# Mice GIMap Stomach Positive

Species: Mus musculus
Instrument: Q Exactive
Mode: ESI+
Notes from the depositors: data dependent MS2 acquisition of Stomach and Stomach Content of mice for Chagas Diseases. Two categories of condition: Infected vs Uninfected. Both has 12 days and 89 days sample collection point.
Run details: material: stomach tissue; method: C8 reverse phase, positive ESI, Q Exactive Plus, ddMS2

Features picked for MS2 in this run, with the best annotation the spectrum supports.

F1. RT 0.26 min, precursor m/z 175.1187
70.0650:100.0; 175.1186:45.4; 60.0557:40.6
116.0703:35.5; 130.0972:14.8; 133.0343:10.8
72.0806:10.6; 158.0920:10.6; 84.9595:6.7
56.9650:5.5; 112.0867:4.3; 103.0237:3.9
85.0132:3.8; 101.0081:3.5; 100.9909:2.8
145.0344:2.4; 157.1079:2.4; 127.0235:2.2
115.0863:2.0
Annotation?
Arginine, C6H14N4O2, [M+H]+, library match (level 2). SMILES N=C(N)NCCCC(N)C(=O)O.
Peak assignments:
175.1186 C6H15N4O2+ precursor
158.0920 C6H12N3O2+ (NH3 lost)
130.0972 C5H12N3O+ (CH3NO lost)
116.0703 C5H10NO2+ from *CCCC(N)C(=O)O
112.0867 C5H10N3+ (CH5NO2 lost)
72.0806 C4H10N+
70.0650 C4H8N+

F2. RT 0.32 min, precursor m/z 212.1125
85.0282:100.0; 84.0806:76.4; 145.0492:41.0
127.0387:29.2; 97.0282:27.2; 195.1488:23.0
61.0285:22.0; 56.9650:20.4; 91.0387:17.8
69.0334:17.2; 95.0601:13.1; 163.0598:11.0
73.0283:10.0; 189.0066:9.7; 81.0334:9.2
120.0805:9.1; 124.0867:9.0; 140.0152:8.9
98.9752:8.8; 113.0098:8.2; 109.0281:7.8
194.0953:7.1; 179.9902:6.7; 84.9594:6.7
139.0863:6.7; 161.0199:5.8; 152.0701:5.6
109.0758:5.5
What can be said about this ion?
Composition C7H18NO6+; not identified further. Class: Organooxygen compounds. (p = 1.00).
Peak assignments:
163.0598 C6H11O5+ (CH7NO lost)
145.0492 C6H9O4+ (CH9NO2 lost)
127.0387 C6H7O3+ (CH11NO3 lost)
109.0281 C6H5O2+
97.0282 C5H5O2+
91.0387 C3H7O3+
85.0282 C4H5O2+
81.0334 C5H5O+
73.0283 C3H5O2+
69.0334 C4H5O+
61.0285 C2H5O2+

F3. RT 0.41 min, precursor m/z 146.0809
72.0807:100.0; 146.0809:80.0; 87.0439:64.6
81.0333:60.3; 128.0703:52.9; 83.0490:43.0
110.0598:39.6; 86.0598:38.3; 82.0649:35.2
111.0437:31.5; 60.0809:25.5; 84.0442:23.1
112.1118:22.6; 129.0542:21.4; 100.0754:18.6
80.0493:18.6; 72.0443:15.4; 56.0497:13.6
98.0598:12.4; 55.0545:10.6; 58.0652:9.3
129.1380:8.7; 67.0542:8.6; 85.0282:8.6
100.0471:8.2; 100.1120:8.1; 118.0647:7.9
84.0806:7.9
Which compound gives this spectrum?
Composition C6H12NO3+; not identified further. (p = 0.99).
Peak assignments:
146.0809 C6H12NO3+ precursor
129.0542 C6H9O3+ (NH3 lost)
128.0703 C6H10NO2+ (H2O lost)
111.0437 C6H7O2+ (H2O + NH3 lost)
110.0598 C6H8NO+ (2 H2O lost)
100.0754 C5H10NO+ (CH2O2 lost)
98.0598 C5H8NO+ (CH4O2 lost)
87.0439 C4H7O2+ (C2H5NO lost)
86.0598 C4H8NO+ (C2H4O2 lost)
85.0282 C4H5O2+ (C2H7NO lost)
84.0806 C5H10N+ (CH2O3 lost)
84.0442 C4H6NO+ (C2H6O2 lost)
83.0490 C5H7O+ (CH5NO2 lost)
82.0649 C5H8N+ (CH2O2 + H2O lost)
81.0333 C5H5O+ (CH7NO2 lost)
80.0493 C5H6N+ (CH6O3 lost)
72.0807 C4H10N+ (C2H2O3 lost)
72.0443 C3H6NO+ (C3H6O2 lost)
67.0542 C5H7+ (CH5NO3 lost)
60.0809 C3H10N+ (C3H2O3 lost)
58.0652 C3H8N+ (C3H4O3 lost)
56.0497 C3H6N+ (C3H6O3 lost)
55.0545 C4H7+ (C2H5NO3 lost)

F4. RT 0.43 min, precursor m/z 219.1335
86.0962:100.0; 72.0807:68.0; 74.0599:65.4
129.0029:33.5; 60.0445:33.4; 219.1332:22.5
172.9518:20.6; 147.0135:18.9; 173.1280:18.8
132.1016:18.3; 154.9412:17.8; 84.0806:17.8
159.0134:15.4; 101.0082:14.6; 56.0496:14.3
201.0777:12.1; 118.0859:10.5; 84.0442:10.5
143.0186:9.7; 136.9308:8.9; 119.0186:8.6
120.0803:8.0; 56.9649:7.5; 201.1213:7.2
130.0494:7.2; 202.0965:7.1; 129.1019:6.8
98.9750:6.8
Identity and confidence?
Likely formula C9H18N2O4 ([M+H]+, ion C9H19N2O4+). (p = 0.97).
Peak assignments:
219.1332 C9H19N2O4+ precursor
173.1280 C8H17N2O2+ (CH2O2 lost)
132.1016 C6H14NO2+ (C3H5NO2 lost)
130.0494 C5H8NO3+ (C4H11NO lost)
129.1019 C6H13N2O+ (C3H6O3 lost)
120.0803 C8H10N+ (CH9NO4 lost)
118.0859 C5H12NO2+
86.0962 C5H12N+
84.0806 C5H10N+
84.0442 C4H6NO+
74.0599 C3H8NO+
72.0807 C4H10N+
60.0445 C2H6NO+
56.0496 C3H6N+

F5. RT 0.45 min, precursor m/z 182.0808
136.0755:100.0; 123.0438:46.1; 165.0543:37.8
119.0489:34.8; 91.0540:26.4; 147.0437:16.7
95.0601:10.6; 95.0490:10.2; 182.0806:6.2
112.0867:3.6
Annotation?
Composition C9H12NO3+; not identified further. (p = 1.00).
Peak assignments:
182.0806 C9H12NO3+ precursor
165.0543 C9H9O3+ (NH3 lost)
147.0437 C9H7O2+ (H2O + NH3 lost)
136.0755 C8H10NO+ (CH2O2 lost)
123.0438 C7H7O2+ (C2H5NO lost)
119.0489 C8H7O+ (CH5NO2 lost)
95.0490 C6H7O+ (C3H5NO2 lost)
91.0540 C7H7+ (C2H5NO3 lost)
